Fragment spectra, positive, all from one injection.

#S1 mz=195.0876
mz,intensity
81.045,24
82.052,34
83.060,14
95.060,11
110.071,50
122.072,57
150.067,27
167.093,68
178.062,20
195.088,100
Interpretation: The ion is C8H11N4O2+. Class: Carboxylic acids and derivatives. Estimated probability 1.00. Observed at 76 s.
Assigned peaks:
81.045: C4H5N2+
83.060: C4H7N2+
95.060: C5H7N2+
110.071: C5H8N3+ loss of C3H3NO2
122.072: C6H8N3+ loss of C2H3NO2
150.067: C7H8N3O+ loss of CH3NO
167.093: C7H11N4O+ loss of CO
178.062: C8H8N3O2+ loss of NH3
195.088: precursor

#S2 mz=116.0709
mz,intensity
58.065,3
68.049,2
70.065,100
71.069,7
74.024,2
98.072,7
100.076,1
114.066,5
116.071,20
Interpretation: Proline, O=C(O)C1CCCN1; C5H9NO2, [M+H]+. No standard was run. Estimated probability 0.92. Observed at 77 s.
Assigned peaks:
70.065: C4H8N+ pyrrolinium (proline/pyrrolidine immonium)
Chance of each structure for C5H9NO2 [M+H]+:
Proline, O=C(O)C1CCCN1: 0.92
not listed: 0.08

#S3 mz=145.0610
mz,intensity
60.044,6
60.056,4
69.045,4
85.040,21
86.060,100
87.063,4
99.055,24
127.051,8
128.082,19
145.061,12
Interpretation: Likely formula C5H8N2O3 ([M+H]+, ion C5H9N2O3+). Estimated probability 0.78. Observed at 79 s.
Assigned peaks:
60.044: C2H6NO+ loss of C3H3NO2
69.045: C3H5N2+ loss of C2H4O3
85.040: C3H5N2O+ loss of C2H4O2
86.060: C4H8NO+ loss of CHNO2
99.055: C4H7N2O+ loss of CH2O2
127.051: C5H7N2O2+ loss of H2O
145.061: precursor
Chance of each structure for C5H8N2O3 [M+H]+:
2-(5-oxoimidazolidin-4-yl)acetic acid, O=C(O)CC1NCNC1=O: 0.06
4-hydroxy-N-oxopyrrolidine-2-carboxamide, O=NC(=O)C1CC(O)CN1: 0.03
3-(hydroxymethyl)piperazine-2,5-dione, O=C1CNC(=O)C(CO)N1: 0.03
not listed: 0.88

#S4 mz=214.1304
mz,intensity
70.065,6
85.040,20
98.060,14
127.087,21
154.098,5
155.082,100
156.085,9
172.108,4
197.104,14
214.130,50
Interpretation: Likely formula C8H15N5O2 ([M+H]+, ion C8H16N5O2+). Estimated probability 0.99. Observed at 81 s.
Assigned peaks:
70.065: C4H8N+
85.040: C3H5N2O+
98.060: C5H8NO+
127.087: C6H11N2O+ loss of C2H5N3O
154.098: C7H12N3O+ loss of CH4N2O
155.082: C7H11N2O2+ loss of CH5N3
197.104: C8H13N4O2+ loss of NH3
214.130: precursor
Chance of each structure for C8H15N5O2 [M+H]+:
2-[3-[(2S)-3,6-dioxopiperazin-2-yl]propyl]guanidine, NC(N)=NCCCC1NC(=O)CNC1=O: 0.46
not listed: 0.54

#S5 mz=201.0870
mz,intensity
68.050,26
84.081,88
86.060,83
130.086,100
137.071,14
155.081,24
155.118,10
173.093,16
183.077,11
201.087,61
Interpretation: Likely formula C8H12N2O4 ([M+H]+, ion C8H13N2O4+). Estimated probability 0.77. Observed at 83 s.
Assigned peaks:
68.050: C4H6N+
84.081: C5H10N+
86.060: C4H8NO+
130.086: C6H12NO2+ loss of C2HNO2
137.071: C7H9N2O+ loss of CH2O2 + H2O
155.081: C7H11N2O2+ loss of CH2O2
173.093: C7H13N2O3+ loss of CO
183.077: C8H11N2O3+ loss of H2O
201.087: precursor
Chance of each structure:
O=C1C(CO)N=C(O)C2CC(O)CN12 as [M+H]+: 0.20
Hydroxyprolyl-Serine, O=C(O)C(CO)NC(=O)C1CC(O)CN1 as [M+H-H2O]+: 0.09
O=C1C(CO)NC(=O)C2(O)CCCN12 as [M+H]+ (in silico): 0.07
NC1COC2CCC(C(=O)O)N2C1=O as [M+H]+: 0.03
not listed: 0.61

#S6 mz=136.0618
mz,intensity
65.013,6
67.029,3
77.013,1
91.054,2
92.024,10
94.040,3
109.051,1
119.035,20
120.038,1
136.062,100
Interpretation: The ion is C5H6N5+. Estimated probability 1.00. Observed at 84 s.
Assigned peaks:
65.013: C3HN2+ loss of C2H5N3
67.029: C3H3N2+ loss of C2H3N3
77.013: C4HN2+ loss of CH5N3
92.024: C4H2N3+ loss of CH4N2
94.040: C4H4N3+ loss of CH2N2
109.051: C4H5N4+ loss of HCN
119.035: C5H3N4+ loss of NH3
136.062: precursor

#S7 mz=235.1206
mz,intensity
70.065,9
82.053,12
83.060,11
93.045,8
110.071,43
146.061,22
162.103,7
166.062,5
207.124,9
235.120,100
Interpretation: Tentative: Cyclo(his-pro) (C11H14N4O2, [M+H]+), O=C1NC(Cc2cnc[nH]2)C(=O)N2CCCC12, or a close isomer. Observed at 127 s.
Assigned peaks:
70.065: C4H8N+
83.060: C4H7N2+
93.045: C5H5N2+
110.071: C5H8N3+
162.103: C9H12N3+ loss of C2H3NO2
166.062: C7H8N3O2+ loss of C4H7N
207.124: C10H15N4O+ loss of CO
235.120: precursor

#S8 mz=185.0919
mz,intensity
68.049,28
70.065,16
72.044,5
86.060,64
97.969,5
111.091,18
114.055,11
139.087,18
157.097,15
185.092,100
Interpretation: Likely formula C8H12N2O3 ([M+H]+, ion C8H13N2O3+). Estimated probability 0.87. Observed at 129 s.
Assigned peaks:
68.049: C4H6N+
70.065: C4H8N+
72.044: C3H6NO+
86.060: C4H8NO+ loss of C4H5NO2
111.091: C6H11N2+ loss of C2H2O3
114.055: C5H8NO2+ loss of C3H5NO
139.087: C7H11N2O+ loss of CH2O2
157.097: C7H13N2O2+ loss of CO
185.092: precursor
Chance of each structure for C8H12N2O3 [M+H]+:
S,R,R-cyclo(Ala, OHPro), CC1N=C(O)C2CC(O)CN2C1=O: 0.47
CN1CC(=O)N2CC(O)CC2C1=O: 0.08
CC1NC(=O)C2C(O)CCN2C1=O (in silico): 0.03
not listed: 0.42

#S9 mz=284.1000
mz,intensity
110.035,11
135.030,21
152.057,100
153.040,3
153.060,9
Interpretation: Likely formula C10H13N5O5 ([M+H]+, ion C10H14N5O5+). Estimated probability 1.00. Observed at 173 s.
Assigned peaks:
110.035: C4H4N3O+
135.030: C5H3N4O+
152.057: C5H6N5O+
Chance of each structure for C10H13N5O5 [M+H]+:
Guanosine, Nc1nc2c(ncn2C2OC(CO)C(O)C2O)c(=O)[nH]1: 0.43
not listed: 0.57

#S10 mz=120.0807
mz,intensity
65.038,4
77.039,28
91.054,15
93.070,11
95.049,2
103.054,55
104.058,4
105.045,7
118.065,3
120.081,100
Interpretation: The ion is C8H10N+. May be an in-source fragment. Estimated probability 1.00. Observed at 189 s.
Assigned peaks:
65.038: C5H5+ loss of C3H5N
77.039: C6H5+ loss of C2H5N
91.054: C7H7+ loss of CH3N
93.070: C7H9+ loss of HCN
103.054: C8H7+ loss of NH3
120.081: precursor

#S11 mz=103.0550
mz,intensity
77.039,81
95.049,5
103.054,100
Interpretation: The ion is C8H7+. Estimated probability 1.00. Observed at 197 s.
Assigned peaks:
77.039: C6H5+ loss of C2H2
103.054: precursor

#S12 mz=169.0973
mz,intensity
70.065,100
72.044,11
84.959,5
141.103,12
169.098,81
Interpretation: The ion is C8H13N2O2+. Estimated probability 1.00. Observed at 257 s.
Assigned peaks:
70.065: C4H8N+ loss of C4H5NO2
72.044: C3H6NO+ loss of C5H7NO
141.103: C7H13N2O+ loss of CO
169.098: precursor
Chance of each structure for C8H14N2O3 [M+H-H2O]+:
Alanyl-proline, CC(N)C(=O)N1CCCC1C(=O)O: 0.29
not listed: 0.71

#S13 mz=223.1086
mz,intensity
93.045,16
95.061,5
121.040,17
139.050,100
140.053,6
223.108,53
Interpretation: Likely formula C11H14N2O3 ([M+H]+, ion C11H15N2O3+). Estimated probability 0.99. Observed at 312 s.
Assigned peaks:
93.045: C5H5N2+
95.061: C5H7N2+
121.040: C6H5N2O+
139.050: C6H7N2O2+ loss of C5H8O
223.108: precursor

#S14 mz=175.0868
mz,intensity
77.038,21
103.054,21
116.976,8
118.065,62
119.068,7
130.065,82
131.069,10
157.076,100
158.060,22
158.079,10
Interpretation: Likely formula C10H10N2O ([M+H]+, ion C10H11N2O+). Estimated probability 0.72. Observed at 325 s.
Assigned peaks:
77.038: C6H5+ loss of C4H6N2O
103.054: C8H7+ loss of C2H4N2O
118.065: C8H8N+ loss of C2H3NO
130.065: C9H8N+ loss of CH3NO
157.076: C10H9N2+ loss of H2O
158.060: C10H8NO+ loss of NH3
Chance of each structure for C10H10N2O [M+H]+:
2-amino-1-(1H-indol-3-yl)ethanone, NCC(=O)c1c[nH]c2ccccc12: 0.18
not listed: 0.82

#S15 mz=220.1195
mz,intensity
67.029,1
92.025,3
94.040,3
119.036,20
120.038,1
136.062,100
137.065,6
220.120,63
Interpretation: The ion is C10H14N5O+. Class: Imidazopyrimidines. Estimated probability 1.00. Observed at 349 s.
Assigned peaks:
119.036: C5H3N4+
136.062: C5H6N5+ loss of C5H8O
220.120: precursor

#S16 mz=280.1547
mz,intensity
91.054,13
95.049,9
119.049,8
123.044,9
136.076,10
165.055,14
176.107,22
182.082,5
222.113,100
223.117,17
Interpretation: The ion is C15H22NO4+. Estimated probability 0.98. Observed at 355 s.
Assigned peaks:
91.054: C7H7+
95.049: C6H7O+
119.049: C8H7O+
123.044: C7H7O2+
136.076: C8H10NO+
165.055: C9H9O3+
176.107: C11H14NO+
182.082: C9H12NO3+ loss of C6H10O
222.113: C12H16NO3+ loss of C3H6O

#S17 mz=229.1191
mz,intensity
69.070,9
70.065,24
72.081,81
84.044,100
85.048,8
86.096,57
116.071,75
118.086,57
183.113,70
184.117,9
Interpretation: Likely formula C10H16N2O4 ([M+H]+, ion C10H17N2O4+). Class: Carboxylic acids and derivatives. Estimated probability 0.89. Observed at 358 s.
Assigned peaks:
69.070: C5H9+
70.065: C4H8N+
72.081: C4H10N+
84.044: C4H6NO+
86.096: C5H12N+
116.071: C5H10NO2+
118.086: C5H12NO2+
183.113: C9H15N2O2+ loss of CH2O2
Chance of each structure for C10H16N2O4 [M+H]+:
Pyroglutamylvaline, CC(C)C(NC(=O)C1CCC(=O)N1)C(=O)O: 0.24
Hydroxyprolyl-Proline, O=C(O)C1CCCN1C(=O)C1CC(O)CN1: 0.03
CC(C)C(N)C(=O)N1C(=O)CCC1C(=O)O: 0.03
not listed: 0.70

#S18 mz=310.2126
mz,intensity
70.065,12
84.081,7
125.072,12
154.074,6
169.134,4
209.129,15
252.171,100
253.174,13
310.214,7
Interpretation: Level 4: C16H27N3O3 | [M+H]+. Observed at 364 s.
Assigned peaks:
70.065: C4H8N+
84.081: C5H10N+
125.072: C6H9N2O+
169.134: C9H17N2O+
209.129: C11H17N2O2+
252.171: C13H22N3O2+ loss of C3H6O
310.214: precursor

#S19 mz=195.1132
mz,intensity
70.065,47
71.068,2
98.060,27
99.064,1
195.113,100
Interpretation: The ion is C10H15N2O2+. Estimated probability 1.00. Observed at 371 s.
Assigned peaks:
70.065: C4H8N+
98.060: C5H8NO+ loss of C5H7NO
195.113: precursor

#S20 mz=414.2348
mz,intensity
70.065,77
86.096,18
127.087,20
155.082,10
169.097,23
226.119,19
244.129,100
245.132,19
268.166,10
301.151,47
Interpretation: Likely formula C18H31N5O6 ([M+H]+, ion C18H32N5O6+). Estimated probability 0.99. Observed at 378 s.
Assigned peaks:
70.065: C4H8N+
86.096: C5H12N+
127.087: C6H11N2O+
155.082: C7H11N2O2+
169.097: C8H13N2O2+
226.119: C10H16N3O3+
244.129: C10H18N3O4+
268.166: C13H22N3O3+
301.151: C12H21N4O5+
Chance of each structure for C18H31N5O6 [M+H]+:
CCC(C)C(N)C(=O)NCC(=O)N1CCCC1C(=O)NC(C)C(=O)NCC(=O)O (in silico): 0.22
not listed: 0.78

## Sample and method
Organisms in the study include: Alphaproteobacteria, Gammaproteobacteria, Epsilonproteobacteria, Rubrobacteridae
Acquired on: maXis
Preparation in this study: Cultures (100 mL, mostly ASW/HD 1:10) grown 3-5 days; biomass extracted with acetone, reconstituted in acetonitrile; UPLC C18 column, positive ESI, Bruker maXis HD QToF, data-dependent MS/MS.
Sample: extract: acetone extract of biomass; method: C18 reversed phase, positive ESI, maXis QToF; material: bacterial cells
Data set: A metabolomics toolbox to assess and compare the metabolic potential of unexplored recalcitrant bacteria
Keywords: recalcitrant bacteria, marine bacteria, soil bacteria, novel bacteria species
